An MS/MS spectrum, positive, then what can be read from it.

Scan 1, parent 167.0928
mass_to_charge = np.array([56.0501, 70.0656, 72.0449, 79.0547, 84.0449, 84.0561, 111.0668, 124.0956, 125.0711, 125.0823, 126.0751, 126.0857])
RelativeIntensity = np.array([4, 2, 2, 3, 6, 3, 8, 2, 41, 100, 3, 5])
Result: The ion is C7H11N4O+. (p = 0.97). Retention 921 s.
Fragment ions: 125.0823 C5H9N4+ loss of C2H2O; 125.0711 C6H9N2O+ loss of CH2N2; 111.0668 C4H7N4+ loss of C3H4O; 84.0449 C4H6NO+ loss of C3H5N3

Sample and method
Mass spectrometer: Q Exactive HF
Preparation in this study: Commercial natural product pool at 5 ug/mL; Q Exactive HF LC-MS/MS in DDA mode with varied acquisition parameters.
Material: commercial natural products pool
Method: DDA, isolation window setting 3
Dose: 5 ug/mL
Title: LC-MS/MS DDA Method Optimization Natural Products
Keywords: Natural compounds, Parameters, DDA
Repository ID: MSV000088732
